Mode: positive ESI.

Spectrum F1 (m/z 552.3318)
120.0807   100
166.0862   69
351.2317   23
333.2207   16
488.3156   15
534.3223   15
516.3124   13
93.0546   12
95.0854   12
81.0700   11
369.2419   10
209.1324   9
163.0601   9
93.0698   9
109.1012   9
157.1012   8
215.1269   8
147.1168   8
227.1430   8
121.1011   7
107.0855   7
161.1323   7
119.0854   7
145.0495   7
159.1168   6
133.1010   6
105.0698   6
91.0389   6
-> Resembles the [M+H-H2O]+ spectrum of Phe-gMCA (CC(CCC(=O)NC(Cc1ccccc1)C(=O)O)C1CCC2C3C(O)C(O)C4CC(O)CCC4(C)C3CCC12C, m/z 538.3527); the precursor differs by +O -H2. That gives C33H46NO6+. The link is tentative. Retention time: 5.1 min.
Peak formulas, by exact mass: 534.3223 C33H44NO5+ loss of H2O; 516.3124 C33H42NO4+ loss of 2 H2O; 488.3156 C32H42NO3+ loss of CH2O2 + H2O; 369.2419 C24H33O3+ loss of C9H13NO3; 351.2317 C24H31O2+; 333.2207 C24H29O+; 227.1430 C16H19O+; 209.1324 C16H17+; 166.0862 C9H12NO2+; 161.1323 C12H17+; 159.1168 C12H15+; 157.1012 C12H13+; 147.1168 C11H15+; 133.1010 C10H13+; 120.0807 C8H10N+; 109.1012 C8H13+; 107.0855 C8H11+; 105.0698 C8H9+; 95.0854 C7H11+; 93.0698 C7H9+

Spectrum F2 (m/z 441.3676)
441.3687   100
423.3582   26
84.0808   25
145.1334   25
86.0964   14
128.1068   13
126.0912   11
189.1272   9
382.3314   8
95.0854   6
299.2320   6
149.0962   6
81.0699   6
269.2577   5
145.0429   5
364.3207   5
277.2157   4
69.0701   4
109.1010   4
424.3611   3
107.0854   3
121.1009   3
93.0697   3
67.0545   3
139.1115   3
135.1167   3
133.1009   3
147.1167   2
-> Tentative composition C25H49N2O4+. (p = 0.83). Retention time: 5.1 min.
Candidates for C25H48N2O4 [M+H]+, with the chance of each: 11% CC(=O)NCCCCCNC(=O)CCCCCCCCCCCCCCCCC(=O)O (in silico); 89% none of these
Peak formulas, by exact mass: 441.3687 precursor; 423.3582 C25H47N2O3+ loss of H2O; 382.3314 C23H44NO3+ loss of C2H5NO; 364.3207 C23H42NO2+ loss of C2H7NO2; 299.2320 C16H31N2O3+ loss of C9H18O; 269.2577 C16H33N2O+ loss of C9H16O3; 189.1272 C13H17O+; 149.0962 C10H13O+; 147.1167 C11H15+; 145.1334 C7H17N2O+; 139.1115 C9H15O+; 135.1167 C10H15+; 133.1009 C10H13+; 128.1068 C7H14NO+; 126.0912 C7H12NO+; 109.1010 C8H13+; 107.0854 C8H11+; 95.0854 C7H11+; 93.0697 C7H9+; 86.0964 C5H12N+; 84.0808 C5H10N+; 81.0699 C6H9+; 69.0701 C5H9+; 67.0545 C5H7+

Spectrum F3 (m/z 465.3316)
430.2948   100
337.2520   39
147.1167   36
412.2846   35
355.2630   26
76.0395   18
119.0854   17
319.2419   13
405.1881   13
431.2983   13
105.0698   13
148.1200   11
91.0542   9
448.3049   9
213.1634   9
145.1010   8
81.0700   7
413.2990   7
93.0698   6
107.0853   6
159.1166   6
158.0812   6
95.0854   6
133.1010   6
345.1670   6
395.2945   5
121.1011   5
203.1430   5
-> Tentative composition C26H45N2O5+. Another ion of the same compound would help confirm this. (p = 0.86). Retention time: 5.1 min.
Peak formulas, by exact mass: 448.3049 C26H42NO5+ loss of NH3; 430.2948 C26H40NO4+ loss of H2O + NH3; 413.2990 C22H41N2O5+ loss of C4H4; 412.2846 C26H38NO3+ loss of 2 H2O + NH3; 355.2630 C24H35O2+ loss of C2H10N2O3; 337.2520 C24H33O+ loss of C2H12N2O4; 319.2419 C24H31+ loss of C2H14N2O5; 213.1634 C16H21+; 203.1430 C14H19O+; 159.1166 C12H15+; 158.0812 C7H12NO3+; 147.1167 C11H15+; 145.1010 C11H13+; 133.1010 C10H13+; 119.0854 C9H11+; 107.0853 C8H11+; 105.0698 C8H9+; 95.0854 C7H11+; 93.0698 C7H9+; 91.0542 C7H7+; 81.0700 C6H9+; 76.0395 C2H6NO2+

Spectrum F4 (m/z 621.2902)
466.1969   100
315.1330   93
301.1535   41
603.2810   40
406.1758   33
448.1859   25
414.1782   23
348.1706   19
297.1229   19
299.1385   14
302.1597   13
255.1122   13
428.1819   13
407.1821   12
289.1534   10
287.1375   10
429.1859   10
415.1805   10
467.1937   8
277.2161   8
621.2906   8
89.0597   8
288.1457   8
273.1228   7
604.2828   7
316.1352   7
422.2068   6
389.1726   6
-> Ion C33H41N4O8+, likely [M+H]+ of C33H40N4O8; structure open. Class: Tetrapyrroles and derivatives. (p = 0.96). Retention time: 5.1 min.
Peak formulas, by exact mass: 621.2906 precursor; 603.2810 C33H39N4O7+ loss of H2O; 466.1969 C25H28N3O6+ loss of C8H13NO2; 448.1859 C25H26N3O5+ loss of C8H15NO3; 429.1859 C31H25O2+ loss of C2H16N4O6; 428.1819 C22H26N3O6+ loss of C11H15NO2; 422.2068 C24H28N3O4+ loss of C9H13NO4; 414.1782 C22H26N2O6+•; 406.1758 C23H24N3O4+; 348.1706 C21H22N3O2+; 315.1330 C17H19N2O4+; 301.1535 C17H21N2O3+; 299.1385 C17H19N2O3+; 297.1229 C17H17N2O3+; 289.1534 C16H21N2O3+; 287.1375 C16H19N2O3+; 277.2161 C18H29O2+; 273.1228 C15H17N2O3+; 255.1122 C15H15N2O2+

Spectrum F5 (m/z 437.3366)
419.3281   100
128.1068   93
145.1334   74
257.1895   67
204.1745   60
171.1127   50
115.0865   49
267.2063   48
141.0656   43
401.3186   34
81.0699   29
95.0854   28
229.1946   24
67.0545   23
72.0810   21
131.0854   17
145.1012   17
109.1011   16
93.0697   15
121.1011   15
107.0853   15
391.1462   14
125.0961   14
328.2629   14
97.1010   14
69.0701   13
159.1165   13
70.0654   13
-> Ion C25H45N2O4+, likely [M+H]+ of C25H44N2O4; structure open. (p = 0.79). Retention time: 5.1 min.
Peak formulas, by exact mass: 419.3281 C25H43N2O3+ loss of H2O; 328.2629 C22H34NO+ loss of C3H11NO3; 267.2063 C15H27N2O2+ loss of C10H18O2; 229.1946 C17H25+; 204.1745 C14H22N+; 171.1127 C8H15N2O2+; 159.1165 C12H15+; 145.1334 C7H17N2O+; 145.1012 C11H13+; 141.0656 C6H9N2O2+; 131.0854 C10H11+; 128.1068 C7H14NO+; 125.0961 C8H13O+; 115.0865 C5H11N2O+; 109.1011 C8H13+; 107.0853 C8H11+; 97.1010 C7H13+; 95.0854 C7H11+; 93.0697 C7H9+; 81.0699 C6H9+; 72.0810 C4H10N+; 70.0654 C4H8N+; 69.0701 C5H9+; 67.0545 C5H7+

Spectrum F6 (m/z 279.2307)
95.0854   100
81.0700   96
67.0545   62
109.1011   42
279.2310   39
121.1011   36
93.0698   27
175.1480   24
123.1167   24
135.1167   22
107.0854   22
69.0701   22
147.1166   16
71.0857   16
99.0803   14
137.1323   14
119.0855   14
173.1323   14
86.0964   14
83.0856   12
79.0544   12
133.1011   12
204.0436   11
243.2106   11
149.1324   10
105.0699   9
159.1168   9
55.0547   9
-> [M+H-H2O]+ of FA 18:2;O, C18H32O3; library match, given at the level the spectrum supports. (fatty acid). Retention time: 5.1 min.
Peak formulas, by exact mass: 279.2310 precursor; 243.2106 C18H27+ loss of 2 H2O; 149.1324 C11H17+ loss of C7H14O2; 147.1166 C11H15+ loss of C7H16O2; 137.1323 C10H17+ loss of C8H14O2; 135.1167 C10H15+ loss of C8H16O2; 133.1011 C10H13+ loss of C8H18O2; 123.1167 C9H15+ loss of C9H16O2; 119.0855 C9H11+ loss of C9H20O2; 109.1011 C8H13+ loss of C10H18O2; 107.0854 C8H11+ loss of C10H20O2; 105.0699 C8H9+ loss of C10H22O2; 99.0803 C6H11O+ loss of C12H20O; 95.0854 C7H11+ loss of C11H20O2; 93.0698 C7H9+ loss of C11H22O2; 83.0856 C6H11+ loss of C12H20O2; 81.0700 C6H9+ loss of C12H22O2; 79.0544 C6H7+; 71.0857 C5H11+; 69.0701 C5H9+; 67.0545 C5H7+; 55.0547 C4H7+

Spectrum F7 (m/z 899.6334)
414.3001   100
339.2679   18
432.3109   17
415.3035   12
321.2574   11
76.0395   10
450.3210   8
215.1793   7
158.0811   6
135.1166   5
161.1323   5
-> Composition C52H87N2O10+; not identified further. Class: Steroids and steroid derivatives. (p = 1.00). Retention time: 5.1 min.
Candidates for C26H43NO5 [2M+H]+, with the chance of each: 30% glycodeoxycholic acid, CC(CCC(=O)NCC(=O)O)C1CCC2C3CCC4CC(O)CCC4(C)C3CC(O)C12C; 29% Glycoursodeoxycholic acid, CC(CCC(=O)NCC(=O)O)C1CCC2C3C(O)CC4CC(O)CCC4(C)C3CCC12C; 4% Glycohyodeoxycholic acid, CC(CCC(=O)NCC(=O)O)C1CCC2C3CC(O)C4CC(O)CCC4(C)C3CCC12C; 37% none of these
Peak formulas, by exact mass: 450.3210 C26H44NO5+; 432.3109 C26H42NO4+; 414.3001 C26H40NO3+; 339.2679 C24H35O+; 321.2574 C24H33+; 215.1793 C16H23+; 161.1323 C12H17+; 158.0811 C7H12NO3+; 135.1166 C10H15+; 76.0395 C2H6NO2+

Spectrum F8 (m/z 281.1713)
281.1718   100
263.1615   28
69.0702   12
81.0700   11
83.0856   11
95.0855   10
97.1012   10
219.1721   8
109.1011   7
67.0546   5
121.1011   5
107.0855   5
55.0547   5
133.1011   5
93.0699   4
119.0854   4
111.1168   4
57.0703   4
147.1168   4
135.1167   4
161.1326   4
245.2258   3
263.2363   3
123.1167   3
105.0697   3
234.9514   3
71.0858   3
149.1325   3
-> Composition C14H26NaO4+; not identified further. Another ion of the same compound would help confirm this. (p = 0.96). Retention time: 5.1 min.
Peak formulas, by exact mass: 281.1718 precursor; 263.1615 C14H24NaO3+ loss of H2O; 219.1721 C13H24NaO+ loss of CH2O3; 161.1326 C12H17+ loss of C2H9NaO4; 149.1325 C11H17+ loss of C3H9NaO4; 147.1168 C11H15+ loss of C3H11NaO4; 135.1167 C10H15+ loss of C4H11NaO4; 133.1011 C10H13+ loss of C4H13NaO4; 123.1167 C9H15+ loss of C5H11NaO4; 119.0854 C9H11+ loss of C5H15NaO4; 111.1168 C8H15+ loss of C6H11NaO4; 109.1011 C8H13+ loss of C6H13NaO4; 107.0855 C8H11+ loss of C6H15NaO4; 105.0697 C8H9+ loss of C6H17NaO4; 97.1012 C7H13+ loss of C7H13NaO4; 95.0855 C7H11+ loss of C7H15NaO4; 93.0699 C7H9+ loss of C7H17NaO4; 83.0856 C6H11+ loss of C8H15NaO4; 81.0700 C6H9+; 71.0858 C5H11+; 69.0702 C5H9+; 67.0546 C5H7+; 57.0703 C4H9+; 55.0547 C4H7+

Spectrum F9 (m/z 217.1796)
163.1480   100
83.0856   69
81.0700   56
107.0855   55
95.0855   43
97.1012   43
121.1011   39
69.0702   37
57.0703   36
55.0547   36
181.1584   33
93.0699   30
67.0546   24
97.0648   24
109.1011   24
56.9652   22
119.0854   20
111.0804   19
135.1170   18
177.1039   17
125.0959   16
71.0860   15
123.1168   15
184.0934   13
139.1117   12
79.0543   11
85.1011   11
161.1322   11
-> Ion C12H25O3+, likely [M+H]+ of C12H24O3; structure open. Class: Fatty Acyls. (p = 0.97). Retention time: 5.2 min.
Peak formulas, by exact mass: 181.1584 C12H21O+ loss of 2 H2O; 163.1480 C12H19+ loss of 3 H2O; 139.1117 C9H15O+ loss of C3H10O2; 135.1170 C10H15+ loss of C2H10O3; 123.1168 C9H15+ loss of C3H10O3; 119.0854 C9H11+ loss of C3H14O3; 111.0804 C7H11O+ loss of C5H14O2; 109.1011 C8H13+ loss of C4H12O3; 107.0855 C8H11+ loss of C4H14O3; 97.1012 C7H13+ loss of C5H12O3; 97.0648 C6H9O+ loss of C6H16O2; 95.0855 C7H11+ loss of C5H14O3; 93.0699 C7H9+ loss of C5H16O3; 85.1011 C6H13+ loss of C6H12O3; 83.0856 C6H11+ loss of C6H14O3; 81.0700 C6H9+ loss of C6H16O3; 79.0543 C6H7+ loss of C6H18O3; 71.0860 C5H11+ loss of C7H14O3; 69.0702 C5H9+ loss of C7H16O3; 67.0546 C5H7+ loss of C7H18O3; 57.0703 C4H9+ loss of C8H16O3; 55.0547 C4H7+ loss of C8H18O3

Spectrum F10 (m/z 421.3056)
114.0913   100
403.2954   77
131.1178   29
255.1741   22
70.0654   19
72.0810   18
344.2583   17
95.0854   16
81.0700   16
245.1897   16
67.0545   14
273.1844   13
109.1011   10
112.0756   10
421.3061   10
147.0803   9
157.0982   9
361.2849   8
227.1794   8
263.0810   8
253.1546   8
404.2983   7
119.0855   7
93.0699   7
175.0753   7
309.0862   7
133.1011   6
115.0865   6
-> Tentative composition C24H41N2O4+. (p = 0.59). Retention time: 5.2 min.
Peak formulas, by exact mass: 421.3061 precursor; 403.2954 C24H39N2O3+ loss of H2O; 361.2849 C22H37N2O2+ loss of C2H4O2; 344.2583 C22H34NO2+ loss of C2H7NO2; 273.1844 C18H25O2+ loss of C6H16N2O2; 253.1546 C13H21N2O3+ loss of C11H20O; 245.1897 C17H25O+ loss of C7H16N2O3; 227.1794 C17H23+ loss of C7H18N2O4; 175.0753 C11H11O2+; 147.0803 C10H11O+; 133.1011 C10H13+; 131.1178 C6H15N2O+; 119.0855 C9H11+; 115.0865 C5H11N2O+; 114.0913 C6H12NO+; 112.0756 C6H10NO+; 109.1011 C8H13+; 95.0854 C7H11+; 93.0699 C7H9+; 81.0700 C6H9+; 72.0810 C4H10N+; 70.0654 C4H8N+; 67.0545 C5H7+

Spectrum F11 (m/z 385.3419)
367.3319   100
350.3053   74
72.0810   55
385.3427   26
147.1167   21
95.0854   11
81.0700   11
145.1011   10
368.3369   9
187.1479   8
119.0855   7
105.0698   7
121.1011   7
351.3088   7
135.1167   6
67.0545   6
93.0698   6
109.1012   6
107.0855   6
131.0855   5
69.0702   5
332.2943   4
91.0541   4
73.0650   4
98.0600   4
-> Ion C22H45N2O3+, likely [M+H]+ of C22H44N2O3; structure open. (p = 0.96). Retention time: 5.2 min.
Peak formulas, by exact mass: 385.3427 precursor; 367.3319 C22H43N2O2+ loss of H2O; 350.3053 C22H40NO2+ loss of H2O + NH3; 332.2943 C22H38NO+ loss of 2 H2O + NH3; 187.1479 C14H19+ loss of C8H26N2O3; 147.1167 C11H15+; 145.1011 C11H13+; 135.1167 C10H15+; 131.0855 C10H11+; 119.0855 C9H11+; 109.1012 C8H13+; 107.0855 C8H11+; 105.0698 C8H9+; 98.0600 C5H8NO+; 95.0854 C7H11+; 93.0698 C7H9+; 91.0541 C7H7+; 81.0700 C6H9+; 73.0650 C4H9O+; 72.0810 C4H10N+; 69.0702 C5H9+; 67.0545 C5H7+

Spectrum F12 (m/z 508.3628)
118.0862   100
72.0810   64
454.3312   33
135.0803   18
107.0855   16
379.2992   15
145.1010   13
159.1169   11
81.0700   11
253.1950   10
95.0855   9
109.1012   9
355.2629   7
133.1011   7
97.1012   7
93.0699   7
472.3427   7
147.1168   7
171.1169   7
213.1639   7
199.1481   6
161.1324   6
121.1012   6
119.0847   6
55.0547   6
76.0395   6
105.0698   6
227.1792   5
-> Ion C29H50NO6+, likely [M+H]+ of C29H49NO6; structure open. Class: Steroids and steroid derivatives. (p = 0.92). Retention time: 5.2 min.
Peak formulas, by exact mass: 472.3427 C29H46NO4+ loss of 2 H2O; 454.3312 C29H44NO3+ loss of 3 H2O; 379.2992 C27H39O+ loss of C2H11NO5; 253.1950 C19H25+; 227.1792 C17H23+; 213.1639 C16H21+; 199.1481 C15H19+; 171.1169 C13H15+; 161.1324 C12H17+; 159.1169 C12H15+; 147.1168 C11H15+; 145.1010 C11H13+; 135.0803 C9H11O+; 133.1011 C10H13+; 119.0847 C9H11+; 118.0862 C5H12NO2+; 109.1012 C8H13+; 107.0855 C8H11+; 105.0698 C8H9+; 97.1012 C7H13+; 95.0855 C7H11+; 93.0699 C7H9+; 81.0700 C6H9+; 76.0395 C2H6NO2+; 72.0810 C4H10N+; 55.0547 C4H7+

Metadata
Source: Homo sapiens
Acquired on: Q Exactive
Study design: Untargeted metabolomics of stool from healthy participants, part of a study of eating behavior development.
Extract: ethanol-water (9:1)
Clinical group: healthy
Material: stool
Method: C18 RP-UHPLC, Q Exactive, positive mode
Dataset: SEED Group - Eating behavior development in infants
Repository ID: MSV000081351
